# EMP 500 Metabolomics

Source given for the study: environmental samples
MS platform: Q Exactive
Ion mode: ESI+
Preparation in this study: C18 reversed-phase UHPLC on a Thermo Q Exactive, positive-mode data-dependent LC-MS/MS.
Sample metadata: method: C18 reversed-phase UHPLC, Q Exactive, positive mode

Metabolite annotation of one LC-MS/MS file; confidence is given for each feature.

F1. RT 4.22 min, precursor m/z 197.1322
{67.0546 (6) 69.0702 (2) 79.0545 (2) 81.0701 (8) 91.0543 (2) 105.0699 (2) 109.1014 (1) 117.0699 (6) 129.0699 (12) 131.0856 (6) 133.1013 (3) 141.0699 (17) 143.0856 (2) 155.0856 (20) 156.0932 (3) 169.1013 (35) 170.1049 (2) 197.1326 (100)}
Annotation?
Composition C15H17+; not identified further.
Peak formulas, by exact mass: 67.0546 C5H7+ (loss of C10H10); 69.0702 C5H9+ (loss of C10H8); 79.0545 C6H7+ (loss of C9H10); 81.0701 C6H9+ (loss of C9H8); 91.0543 C7H7+ (loss of C8H10); 105.0699 C8H9+ (loss of C7H8); 109.1014 C8H13+ (loss of C7H4); 117.0699 C9H9+ (loss of C6H8); 129.0699 C10H9+ (loss of C5H8); 131.0856 C10H11+ (loss of C5H6); 133.1013 C10H13+ (loss of C5H4); 141.0699 C11H9+ (loss of C4H8); 143.0856 C11H11+ (loss of C4H6); 155.0856 C12H11+ (loss of C3H6); 169.1013 C13H13+ (loss of C2H4); 197.1326 C15H17+ precursor

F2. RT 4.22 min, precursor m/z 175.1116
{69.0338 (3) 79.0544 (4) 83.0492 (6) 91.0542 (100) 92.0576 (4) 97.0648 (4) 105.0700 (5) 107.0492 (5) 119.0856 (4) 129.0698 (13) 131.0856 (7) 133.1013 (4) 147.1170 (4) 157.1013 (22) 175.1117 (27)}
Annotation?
Composition C12H15O+; not identified further.
Peak formulas, by exact mass: 83.0492 C5H7O+ (loss of C7H8); 91.0542 C7H7+ (loss of C5H8O); 105.0700 C8H9+ (loss of C4H6O); 107.0492 C7H7O+ (loss of C5H8); 119.0856 C9H11+ (loss of C3H4O); 129.0698 C10H9+ (loss of C2H6O); 131.0856 C10H11+ (loss of C2H4O); 147.1170 C11H15+ (loss of CO); 157.1013 C12H13+ (loss of H2O); 175.1117 C12H15O+ precursor

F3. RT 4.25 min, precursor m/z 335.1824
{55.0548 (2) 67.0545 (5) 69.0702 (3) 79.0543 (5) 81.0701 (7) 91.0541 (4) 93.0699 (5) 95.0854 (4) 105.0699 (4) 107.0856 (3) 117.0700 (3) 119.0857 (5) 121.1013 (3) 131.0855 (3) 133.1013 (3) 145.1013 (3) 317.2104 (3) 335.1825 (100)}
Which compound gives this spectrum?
Level 3: related to the [M+Na]+ ion of 5-(4-acetyloxy-3-hydroxy-2,5,5,8a-tetramethyl-3,4,4a,6,7,8-hexahydronaphthalen-1-yl)-3-methylpentanoic acid, CC(=O)OC1C(O)C(C)=C(CCC(C)CC(=O)O)C2(C)CCCC(C)(C)C12, with -C5H8 (-68.0626 Da). (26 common, 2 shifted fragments) Likely C17H28O5, observed as [M+Na]+. The formula is firmer than the structure.
Peak formulas, by exact mass: 55.0548 C4H7+; 67.0545 C5H7+; 69.0702 C5H9+; 79.0543 C6H7+; 81.0701 C6H9+; 91.0541 C7H7+; 93.0699 C7H9+; 95.0854 C7H11+; 105.0699 C8H9+; 107.0856 C8H11+; 117.0700 C9H9+; 119.0857 C9H11+; 121.1013 C9H13+; 131.0855 C10H11+; 133.1013 C10H13+; 145.1013 C11H13+ (loss of C6H15NaO5); 335.1825 C17H28NaO5+ precursor

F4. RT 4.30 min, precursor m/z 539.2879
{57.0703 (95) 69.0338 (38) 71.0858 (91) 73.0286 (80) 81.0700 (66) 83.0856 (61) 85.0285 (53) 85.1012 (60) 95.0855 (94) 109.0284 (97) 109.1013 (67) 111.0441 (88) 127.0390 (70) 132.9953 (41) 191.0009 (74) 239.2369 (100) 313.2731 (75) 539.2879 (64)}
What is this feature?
Composition C25H47O10S+; not identified further. This ion alone may not settle the call.
Peak formulas, by exact mass: 57.0703 C4H9+; 69.0338 C4H5O+; 71.0858 C5H11+; 73.0286 C3H5O2+; 81.0700 C6H9+; 83.0856 C6H11+; 85.0285 C4H5O2+; 85.1012 C6H13+; 95.0855 C7H11+; 109.0284 C6H5O2+; 109.1013 C8H13+; 111.0441 C6H7O2+; 127.0390 C6H7O3+; 132.9953 C4H5O3S+; 191.0009 C6H7O5S+; 239.2369 C16H31O+; 313.2731 C19H37O3+; 539.2879 C25H47O10S+ precursor

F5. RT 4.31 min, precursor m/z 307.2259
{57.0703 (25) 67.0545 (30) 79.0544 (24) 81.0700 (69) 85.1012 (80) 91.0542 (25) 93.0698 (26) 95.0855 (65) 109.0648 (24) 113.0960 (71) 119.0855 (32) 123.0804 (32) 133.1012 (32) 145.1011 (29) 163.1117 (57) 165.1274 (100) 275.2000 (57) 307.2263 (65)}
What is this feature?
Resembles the [M+H]+ spectrum of FA 20:4 (m/z 305.2475); the precursor differs by +O -CH2. 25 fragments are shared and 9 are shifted. So [M+H]+ of C19H30O3. The formula is firmer than the structure.
Peak formulas, by exact mass: 57.0703 C4H9+; 67.0545 C5H7+; 79.0544 C6H7+; 81.0700 C6H9+; 85.1012 C6H13+; 91.0542 C7H7+; 93.0698 C7H9+; 95.0855 C7H11+; 109.0648 C7H9O+ (loss of C12H22O2); 119.0855 C9H11+ (loss of C10H20O3); 123.0804 C8H11O+ (loss of C11H20O2); 133.1012 C10H13+ (loss of C9H18O3); 145.1011 C11H13+ (loss of C8H18O3); 163.1117 C11H15O+ (loss of C8H16O2); 165.1274 C11H17O+ (loss of C8H14O2); 307.2263 C19H31O3+ precursor
